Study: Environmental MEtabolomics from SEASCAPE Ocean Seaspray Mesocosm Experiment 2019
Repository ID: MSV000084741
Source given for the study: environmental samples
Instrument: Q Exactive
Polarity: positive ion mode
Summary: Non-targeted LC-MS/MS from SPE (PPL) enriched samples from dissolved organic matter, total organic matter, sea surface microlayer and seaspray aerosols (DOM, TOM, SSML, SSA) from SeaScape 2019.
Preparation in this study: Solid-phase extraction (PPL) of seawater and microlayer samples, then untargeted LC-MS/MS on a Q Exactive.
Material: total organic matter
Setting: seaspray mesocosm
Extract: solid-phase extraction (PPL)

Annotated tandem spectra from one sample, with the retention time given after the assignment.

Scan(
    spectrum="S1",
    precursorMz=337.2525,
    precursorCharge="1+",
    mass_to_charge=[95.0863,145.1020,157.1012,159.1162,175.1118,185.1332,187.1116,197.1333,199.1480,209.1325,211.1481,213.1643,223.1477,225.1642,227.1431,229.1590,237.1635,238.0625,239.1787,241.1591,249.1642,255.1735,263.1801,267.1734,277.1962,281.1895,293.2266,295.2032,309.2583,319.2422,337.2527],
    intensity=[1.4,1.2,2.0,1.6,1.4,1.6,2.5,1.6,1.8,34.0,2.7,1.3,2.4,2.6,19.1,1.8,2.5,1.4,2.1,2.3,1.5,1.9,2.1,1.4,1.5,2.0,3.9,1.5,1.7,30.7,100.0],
    label=["C7H11+","","C12H13+ (C12H20O lost)","C12H15+ (C12H18O lost)","C12H15O+ (C12H18 lost)","C14H17+ (C10H16O lost)","C13H15O+ (C11H18 lost)","C15H17+ (C9H16O lost)","C15H19+ (C9H14O lost)","C16H17+ (C8H16O lost)","C16H19+ (C8H14O lost)","","C17H19+ (C7H14O lost)","C17H21+ (C7H12O lost)","C16H19O+ (C8H14 lost)","C16H21O+ (C8H12 lost)","C18H21+ (C6H12O lost)","","C18H23+ (C6H10O lost)","C17H21O+ (C7H12 lost)","C19H21+ (C5H12O lost)","C18H23O+ (C6H10 lost)","C20H23+ (C4H10O lost)","C19H23O+ (C5H10 lost)","","C20H25O+ (C4H8 lost)","C22H29+ (C2H4O lost)","","C23H33+ (CO lost)","C24H31+ (H2O lost)","precursor"]
)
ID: Best ion formula, uncertain: C24H33O+. It comes off at 778 s.

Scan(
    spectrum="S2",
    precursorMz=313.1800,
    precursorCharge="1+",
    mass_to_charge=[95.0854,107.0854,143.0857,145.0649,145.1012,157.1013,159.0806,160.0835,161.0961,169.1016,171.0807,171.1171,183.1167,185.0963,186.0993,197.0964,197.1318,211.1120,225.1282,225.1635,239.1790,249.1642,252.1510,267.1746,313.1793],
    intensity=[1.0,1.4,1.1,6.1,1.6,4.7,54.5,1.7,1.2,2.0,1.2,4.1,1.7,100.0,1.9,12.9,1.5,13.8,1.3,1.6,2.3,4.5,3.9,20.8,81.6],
    label=["","","","C10H9O+ (C10H16O2 lost)","","C12H13+ (C8H12O3 lost)","C11H11O+ (C9H14O2 lost)","","","","","C13H15+ (C7H10O3 lost)","","C13H13O+ (C7H12O2 lost)","","C14H13O+ (C6H12O2 lost)","","C15H15O+ (C5H10O2 lost)","","","","C19H21+ (CH2O2 + H2O lost)","","C19H23O+ (CH2O2 lost)","precursor"]
)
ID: Composition C20H25O3+; not identified further. Class: Prenol lipids. It comes off at 781 s.

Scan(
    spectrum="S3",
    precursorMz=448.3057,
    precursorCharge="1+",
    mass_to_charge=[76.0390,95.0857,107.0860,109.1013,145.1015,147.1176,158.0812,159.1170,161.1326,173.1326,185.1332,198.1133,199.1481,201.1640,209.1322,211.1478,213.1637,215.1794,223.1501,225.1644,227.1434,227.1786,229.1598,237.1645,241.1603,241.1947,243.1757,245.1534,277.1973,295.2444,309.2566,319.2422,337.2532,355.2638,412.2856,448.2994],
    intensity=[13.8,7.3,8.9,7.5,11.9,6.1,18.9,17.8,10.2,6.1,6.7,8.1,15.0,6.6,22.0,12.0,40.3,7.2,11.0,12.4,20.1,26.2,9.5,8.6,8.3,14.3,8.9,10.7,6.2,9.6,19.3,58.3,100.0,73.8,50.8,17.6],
    label=["C2H6NO2+","C7H11+","C8H11+","C8H13+","C11H13+","C11H15+","C7H12NO3+","C12H15+","C12H17+","C13H17+","C14H17+","C10H16NO3+","C15H19+","C15H21+","C16H17+","C16H19+","C16H21+","","","C17H21+","C16H19O+","C17H23+","","C18H21+","","C18H25+","","","","","","C24H31+ (C2H11NO5 lost)","C24H33O+ (C2H9NO4 lost)","C24H35O2+ (C2H7NO3 lost)","C26H38NO3+ (2 H2O lost)",""]
)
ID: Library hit: glycocholic acid; C26H43NO6; [M+H-H2O]+; CC(CCC(=O)NCC(=O)O)C1CCC2C3C(O)CC4CC(O)CCC4(C)C3CC(O)C12C. It comes off at 776 s.

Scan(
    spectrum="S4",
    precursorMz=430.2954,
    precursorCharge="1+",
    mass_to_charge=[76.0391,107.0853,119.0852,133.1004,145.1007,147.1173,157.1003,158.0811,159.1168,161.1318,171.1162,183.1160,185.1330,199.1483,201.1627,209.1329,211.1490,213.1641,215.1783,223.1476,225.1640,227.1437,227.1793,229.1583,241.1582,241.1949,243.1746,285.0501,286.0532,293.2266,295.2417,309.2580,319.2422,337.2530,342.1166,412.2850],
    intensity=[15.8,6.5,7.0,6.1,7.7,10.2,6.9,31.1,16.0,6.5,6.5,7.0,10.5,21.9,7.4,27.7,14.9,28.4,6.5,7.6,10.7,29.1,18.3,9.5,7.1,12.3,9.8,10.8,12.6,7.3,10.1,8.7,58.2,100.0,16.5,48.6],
    label=["C2H6NO2+","C8H11+","C9H11+","C10H13+","C11H13+","C11H15+","C12H13+","C7H12NO3+","C12H15+","C12H17+","C13H15+","C14H15+","C14H17+","C15H19+","","C16H17+","C16H19+","C16H21+","","C17H19+","C17H21+","C16H19O+","C17H23+","C16H21O+","C17H21O+ (C9H19NO3 lost)","C18H25+ (C8H15NO4 lost)","C17H23O+ (C9H17NO3 lost)","","","C22H29+ (C4H11NO4 lost)","C22H31+ (C4H9NO4 lost)","C23H33+ (C3H7NO4 lost)","C24H31+ (C2H9NO4 lost)","C24H33O+ (C2H7NO3 lost)","","C26H38NO3+ (H2O lost)"]
)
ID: [M+H-2H2O]+, C26H43NO6, CC(CCC(=O)NCC(=O)O)C1CCC2C3C(O)CC4CC(O)CCC4(C)C3CC(O)C12C, glycocholic acid [level 2]. It comes off at 792 s.

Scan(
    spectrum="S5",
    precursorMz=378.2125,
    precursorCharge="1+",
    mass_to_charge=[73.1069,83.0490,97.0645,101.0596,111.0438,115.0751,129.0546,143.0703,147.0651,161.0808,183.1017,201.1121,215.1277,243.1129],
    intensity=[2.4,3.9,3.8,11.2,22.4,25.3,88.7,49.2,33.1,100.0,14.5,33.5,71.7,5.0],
    label=["","","","C5H9O2+","C6H7O2+","C6H11O2+","C6H9O3+","C7H11O3+","C6H11O4+","C7H13O4+","C10H15O3+ (C7H17NO5 lost)","C10H17O4+ (C7H15NO4 lost)","C11H19O4+ (C6H13NO4 lost)",""]
)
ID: C17H32NO8+; most likely C17H28O8 as [M+NH4]+. No structure assigned. Class: Carboxylic acids and derivatives. It comes off at 767 s.
Structure candidates for C17H28O8 [M+NH4]+, most likely first: COC(=O)CCCCC(=O)OCCCCOC(=O)CCCCC(=O)O (in silico): 0.07 | O=C(O)CCCCCC(=O)OCCCCOC(=O)CCCCC(=O)O (in silico): 0.04 | other: 0.89

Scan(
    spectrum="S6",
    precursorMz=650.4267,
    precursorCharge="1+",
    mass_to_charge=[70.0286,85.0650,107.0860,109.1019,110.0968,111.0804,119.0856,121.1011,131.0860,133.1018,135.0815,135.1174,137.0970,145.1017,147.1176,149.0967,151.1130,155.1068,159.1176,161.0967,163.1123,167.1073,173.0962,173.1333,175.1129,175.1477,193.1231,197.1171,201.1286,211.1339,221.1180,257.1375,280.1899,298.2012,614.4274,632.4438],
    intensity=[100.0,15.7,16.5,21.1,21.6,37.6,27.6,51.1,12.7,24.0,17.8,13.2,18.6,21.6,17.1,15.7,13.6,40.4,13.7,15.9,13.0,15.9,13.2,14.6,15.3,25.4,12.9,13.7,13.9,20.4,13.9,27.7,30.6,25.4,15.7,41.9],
    label=["C3H4NO+","C5H9O+","C8H11+","C8H13+","C7H12N+","C7H11O+","C9H11+","C9H13+","C10H11+","C10H13+","C9H11O+","C10H15+","C9H13O+","C11H13+","C11H15+","C10H13O+","","C9H15O2+","C12H15+","C11H13O+","C11H15O+","C10H15O2+","C12H13O+","C13H17+","","C13H19+","C12H17O2+","C11H17O3+","","","C13H17O3+","C13H21O5+","C16H26NO3+","C16H28NO4+","",""]
)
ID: Composition C36H60NO9+; not identified further. It comes off at 748 s.

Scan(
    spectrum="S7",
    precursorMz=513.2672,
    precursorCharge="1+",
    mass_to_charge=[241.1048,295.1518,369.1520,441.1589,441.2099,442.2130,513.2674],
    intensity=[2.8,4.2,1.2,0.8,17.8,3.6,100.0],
    label=["C10H18NaO5+","C14H24NaO5+","C16H26NaO8+ (C8H16O2 lost)","","C20H34NaO9+ (C4H8O lost)","","precursor"]
)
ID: C24H42NaO10+; most likely C24H42O10 as [M+Na]+. No structure assigned. It comes off at 802 s.
Structure candidates for C24H42O10 [M+Na]+, most likely first: O=C(CCCCC(=O)OCCCCOC(=O)CCCCC(=O)OCCCCO)OCCCCO: 0.14 | other: 0.86

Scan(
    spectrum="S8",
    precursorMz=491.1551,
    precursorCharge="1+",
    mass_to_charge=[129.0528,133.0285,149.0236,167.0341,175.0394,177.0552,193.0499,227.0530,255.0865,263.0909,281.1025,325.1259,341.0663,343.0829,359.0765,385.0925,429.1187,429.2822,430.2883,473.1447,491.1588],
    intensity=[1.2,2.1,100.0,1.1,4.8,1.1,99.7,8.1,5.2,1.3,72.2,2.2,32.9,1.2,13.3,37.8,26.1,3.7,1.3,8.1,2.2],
    label=["","","C8H5O3+","","C10H7O3+","","C10H9O4+","","C12H15O6+","","C14H17O6+","","C18H13O7+ (C6H14O4 lost)","","C18H15O8+ (C6H12O3 lost)","C20H17O8+ (C4H10O3 lost)","C22H21O9+ (C2H6O2 lost)","","","C24H25O10+ (H2O lost)","precursor"]
)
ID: Composition C24H27O11+; not identified further. Class: Carboxylic acids and derivatives. It comes off at 715 s.

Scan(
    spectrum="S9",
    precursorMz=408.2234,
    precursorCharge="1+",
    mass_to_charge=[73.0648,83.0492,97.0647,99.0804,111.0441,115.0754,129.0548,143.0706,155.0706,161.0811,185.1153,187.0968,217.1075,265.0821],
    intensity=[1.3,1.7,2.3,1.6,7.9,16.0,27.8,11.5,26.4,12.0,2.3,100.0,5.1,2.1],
    label=["","","","","C6H7O2+","C6H11O2+","C6H9O3+","C7H11O3+","C8H11O3+","C7H13O4+","","C9H15O4+","C10H17O5+ (C8H17NO4 lost)",""]
)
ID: C18H34NO9+; most likely C18H30O9 as [M+NH4]+. No structure assigned. Class: Carboxylic acids and derivatives. It comes off at 822 s.
Structure candidates for C18H30O9 [M+NH4]+, most likely first: COC(=O)CCCCC(=O)OCCOCCOC(=O)CCCCC(=O)OC (in silico): 0.16 | CCCC(C(=O)OC)C(=O)OCCOCCOC(=O)C(CCC)C(=O)OC: 0.05 | COC(=O)C(C(=O)OCCOCCOC(=O)C(C(=O)OC)C(C)C)C(C)C: 0.05 | other: 0.74

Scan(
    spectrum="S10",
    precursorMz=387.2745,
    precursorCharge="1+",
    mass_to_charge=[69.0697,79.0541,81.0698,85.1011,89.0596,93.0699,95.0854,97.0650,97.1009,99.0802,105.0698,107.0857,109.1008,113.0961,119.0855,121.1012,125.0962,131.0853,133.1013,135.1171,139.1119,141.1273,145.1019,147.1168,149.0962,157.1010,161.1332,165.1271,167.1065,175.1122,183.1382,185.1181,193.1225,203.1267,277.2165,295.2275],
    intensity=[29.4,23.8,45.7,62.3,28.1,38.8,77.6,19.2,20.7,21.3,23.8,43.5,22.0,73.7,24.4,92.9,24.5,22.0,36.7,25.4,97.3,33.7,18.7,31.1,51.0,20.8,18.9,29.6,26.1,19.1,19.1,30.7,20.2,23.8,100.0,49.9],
    label=["C5H9+","C6H7+","C6H9+","C6H13+","","C7H9+","C7H11+","C6H9O+","C7H13+","C6H11O+","C8H9+","C8H11+","C8H13+","C7H13O+","C9H11+","C9H13+","C8H13O+","C10H11+","C10H13+","C10H15+","C9H15O+","C9H17O+","C11H13+","C11H15+","C10H13O+","C12H13+","C12H17+","C11H17O+","C10H15O2+","C12H15O+","C11H19O2+","C10H17O3+","C12H17O2+ (C9H22O4 lost)","","C18H29O2+ (C3H10O4 lost)","C18H31O3+ (C3H8O3 lost)"]
)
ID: Composition C21H39O6+; not identified further. It comes off at 753 s.

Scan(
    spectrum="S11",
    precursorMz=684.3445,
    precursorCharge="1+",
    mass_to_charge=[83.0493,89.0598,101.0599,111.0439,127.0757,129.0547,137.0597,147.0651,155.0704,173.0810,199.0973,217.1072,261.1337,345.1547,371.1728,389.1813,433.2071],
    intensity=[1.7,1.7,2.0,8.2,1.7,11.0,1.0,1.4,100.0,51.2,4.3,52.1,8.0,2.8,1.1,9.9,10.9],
    label=["","","","C6H7O2+","","C6H9O3+","","","C8H11O3+","C8H13O4+","C10H15O4+","C10H17O5+","C12H21O6+","","","C18H29O9+","C20H33O10+"]
)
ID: Composition C30H54NO16+; not identified further. Class: Carboxylic acids and derivatives. It comes off at 739 s.

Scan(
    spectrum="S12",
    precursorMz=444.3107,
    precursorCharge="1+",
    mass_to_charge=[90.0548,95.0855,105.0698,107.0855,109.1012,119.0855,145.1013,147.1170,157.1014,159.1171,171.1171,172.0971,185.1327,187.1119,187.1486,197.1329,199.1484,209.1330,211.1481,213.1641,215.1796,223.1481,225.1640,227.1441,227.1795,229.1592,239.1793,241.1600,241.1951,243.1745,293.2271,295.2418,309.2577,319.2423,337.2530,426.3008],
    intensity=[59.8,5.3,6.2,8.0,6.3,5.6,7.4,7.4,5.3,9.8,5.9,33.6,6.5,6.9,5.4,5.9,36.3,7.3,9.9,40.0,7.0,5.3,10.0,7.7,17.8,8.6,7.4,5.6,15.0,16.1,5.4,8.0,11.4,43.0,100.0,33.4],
    label=["C3H8NO2+","C7H11+","C8H9+","C8H11+","C8H13+","C9H11+","C11H13+","C11H15+","C12H13+","C12H15+","C13H15+","C8H14NO3+","C14H17+","","","","C15H19+","C16H17+","C16H19+","C16H21+","C16H23+","C17H19+","C17H21+","","C17H23+","C16H21O+","","","C18H25+","C17H23O+","C22H29+ (C5H13NO4 lost)","C22H31+ (C5H11NO4 lost)","C23H33+ (C4H9NO4 lost)","C24H31+ (C3H11NO4 lost)","C24H33O+ (C3H9NO3 lost)","C27H40NO3+ (H2O lost)"]
)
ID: Level 2: Ala-CA | C27H45NO6 | [M+H-2H2O]+ | C1CC(C(C)CCC(=O)NC(C)C(=O)O)C2(C)C(O)CC3C(C(O)CC4CC(O)CCC43C)C12 Could also be Ala-aMCA (CC(NC(=O)CCC(C)C1CCC2C3C(O)C(O)C4CC(O)CCC4(C)C3CCC12C)C(=O)O). It comes off at 786 s.

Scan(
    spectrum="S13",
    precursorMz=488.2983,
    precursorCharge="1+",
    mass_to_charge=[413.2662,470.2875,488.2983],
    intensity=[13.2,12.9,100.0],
    label=["C24H38NaO4+ (C2H5NO2 lost)","C26H41NNaO5+ (H2O lost)","precursor"]
)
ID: glycocholic acid, CC(CCC(=O)NCC(=O)O)C1CCC2C3C(O)CC4CC(O)CCC4(C)C3CC(O)C12C or a close isomer (C26H43NO6, [M+Na]+). Class: Steroids and steroid derivatives. It comes off at 778 s.
Structure candidates for C26H43NO6 [M+Na]+, most likely first: glycocholic acid, CC(CCC(=O)NCC(=O)O)C1CCC2C3C(O)CC4CC(O)CCC4(C)C3CC(O)C12C: 0.36 | glycohyocholic acid, CC(CCC(=O)NCC(=O)O)C1CCC2C3C(O)C(O)C4CC(O)CCC4(C)C3CCC12C: 0.08 | CC(CCC(=O)NCC(=O)O)C1CCC2C3CC(O)C4CC(O)CCC4(C)C3CC(O)C12C: 0.07 | CC(CCC(=O)NCC(=O)O)C1CCC2C3(O)CCC4CC(O)CCC4(C)C3CC(O)C12C: 0.05 | other: 0.44

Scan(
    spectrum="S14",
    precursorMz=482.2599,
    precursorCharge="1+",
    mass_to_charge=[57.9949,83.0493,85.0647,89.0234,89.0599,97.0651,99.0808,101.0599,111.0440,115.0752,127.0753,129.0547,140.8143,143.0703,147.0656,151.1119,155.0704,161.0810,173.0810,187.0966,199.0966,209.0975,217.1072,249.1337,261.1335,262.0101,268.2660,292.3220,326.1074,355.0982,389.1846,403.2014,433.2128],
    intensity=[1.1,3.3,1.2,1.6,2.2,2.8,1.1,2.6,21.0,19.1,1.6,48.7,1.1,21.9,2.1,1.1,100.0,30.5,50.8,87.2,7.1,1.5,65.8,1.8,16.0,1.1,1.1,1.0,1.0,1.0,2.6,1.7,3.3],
    label=["","","","","","","","","C6H7O2+","C6H11O2+","","C6H9O3+","","C7H11O3+","","","C8H11O3+","C7H13O4+","C8H13O4+","C9H15O4+","C10H15O4+","","C10H17O5+","","C12H21O6+","","","","","","","",""]
)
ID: C21H40NO11+; most likely C21H36O11 as [M+NH4]+. No structure assigned. It comes off at 686 s.

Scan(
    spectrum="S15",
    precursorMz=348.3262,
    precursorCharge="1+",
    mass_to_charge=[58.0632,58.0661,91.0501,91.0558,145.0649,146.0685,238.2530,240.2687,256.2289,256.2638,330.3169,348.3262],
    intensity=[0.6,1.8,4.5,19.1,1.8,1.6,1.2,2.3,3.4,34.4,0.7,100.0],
    label=["","C3H8N+","","","","","","C16H34N+ (C7H8O lost)","","C16H34NO+ (C7H8 lost)","","precursor"]
)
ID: Composition C23H42NO+; not identified further. Class: Benzene and substituted derivatives. It comes off at 763 s.
Structure candidates for C23H42NO [M]+, most likely first: CCCCCCCCCCCCC(O)C[N+](C)(C)Cc1ccccc1 (in silico): 0.06 | C[N+](C)(CCCCCCCCCCCCCCO)Cc1ccccc1 (in silico): 0.05 | other: 0.89

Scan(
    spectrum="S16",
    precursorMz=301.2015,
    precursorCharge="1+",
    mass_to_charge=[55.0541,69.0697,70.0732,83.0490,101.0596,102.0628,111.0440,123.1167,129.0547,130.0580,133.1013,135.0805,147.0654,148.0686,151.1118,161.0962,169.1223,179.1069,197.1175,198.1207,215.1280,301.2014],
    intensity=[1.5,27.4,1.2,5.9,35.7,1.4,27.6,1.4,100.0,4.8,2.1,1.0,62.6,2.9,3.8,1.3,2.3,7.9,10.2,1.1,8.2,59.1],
    label=["","C5H9+","","C5H7O+","C5H9O2+","","C6H7O2+ (C10H22O3 lost)","","C6H9O3+ (C10H20O2 lost)","","","","C6H11O4+ (C10H18O lost)","","","","","","C11H17O3+ (C5H12O2 lost)","","C11H19O4+ (C5H10O lost)","precursor"]
)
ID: Composition C16H29O5+; not identified further. It comes off at 709 s.

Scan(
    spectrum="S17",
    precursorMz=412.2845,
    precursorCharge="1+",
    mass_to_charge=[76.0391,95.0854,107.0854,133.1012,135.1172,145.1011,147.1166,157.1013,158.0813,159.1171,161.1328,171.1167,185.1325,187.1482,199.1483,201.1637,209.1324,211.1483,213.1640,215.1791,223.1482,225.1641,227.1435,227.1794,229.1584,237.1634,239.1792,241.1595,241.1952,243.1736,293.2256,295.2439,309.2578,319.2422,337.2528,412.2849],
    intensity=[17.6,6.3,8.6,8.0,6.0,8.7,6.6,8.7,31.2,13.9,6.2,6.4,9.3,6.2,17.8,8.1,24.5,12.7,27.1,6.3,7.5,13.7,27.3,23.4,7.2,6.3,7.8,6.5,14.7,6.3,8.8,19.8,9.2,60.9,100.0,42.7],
    label=["C2H6NO2+","C7H11+","C8H11+","C10H13+","C10H15+","C11H13+","C11H15+","C12H13+","C7H12NO3+","C12H15+","C12H17+","C13H15+","C14H17+","C14H19+","C15H19+","C15H21+","C16H17+","C16H19+","C16H21+ (C10H17NO3 lost)","C16H23+ (C10H15NO3 lost)","C17H19+ (C9H19NO3 lost)","C17H21+ (C9H17NO3 lost)","C16H19O+ (C10H19NO2 lost)","C17H23+ (C9H15NO3 lost)","C16H21O+ (C10H17NO2 lost)","C18H21+ (C8H17NO3 lost)","C18H23+ (C8H15NO3 lost)","C17H21O+ (C9H17NO2 lost)","C18H25+ (C8H13NO3 lost)","C17H23O+ (C9H15NO2 lost)","C22H29+ (C4H9NO3 lost)","","C23H33+ (C3H5NO3 lost)","C24H31+ (C2H7NO3 lost)","C24H33O+ (C2H5NO2 lost)","precursor"]
)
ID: Composition C26H38NO3+; not identified further. Class: Steroids and steroid derivatives. It comes off at 783 s.

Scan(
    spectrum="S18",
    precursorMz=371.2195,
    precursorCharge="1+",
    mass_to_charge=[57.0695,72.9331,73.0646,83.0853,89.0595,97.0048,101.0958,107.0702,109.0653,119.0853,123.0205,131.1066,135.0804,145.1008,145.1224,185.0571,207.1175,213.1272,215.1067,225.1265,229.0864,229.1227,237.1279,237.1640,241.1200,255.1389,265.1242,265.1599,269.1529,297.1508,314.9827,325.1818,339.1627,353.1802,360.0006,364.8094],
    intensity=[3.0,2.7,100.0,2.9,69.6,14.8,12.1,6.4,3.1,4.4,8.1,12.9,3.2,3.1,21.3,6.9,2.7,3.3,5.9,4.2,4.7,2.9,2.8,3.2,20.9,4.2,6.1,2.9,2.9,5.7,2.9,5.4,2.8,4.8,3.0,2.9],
    label=["","","C4H9O+","","C4H9O2+","CH6O3P+","C6H13O+","C4H11O3+","","C9H11+","C3H8O3P+","C7H15O2+","","","C8H17O2+","C5H14O5P+ (C11H22O2 lost)","","","","","","","","","C9H22O5P+ (C7H14O2 lost)","","","","","","","","","","",""]
)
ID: Composition C16H36O7P+; not identified further. It comes off at 749 s.
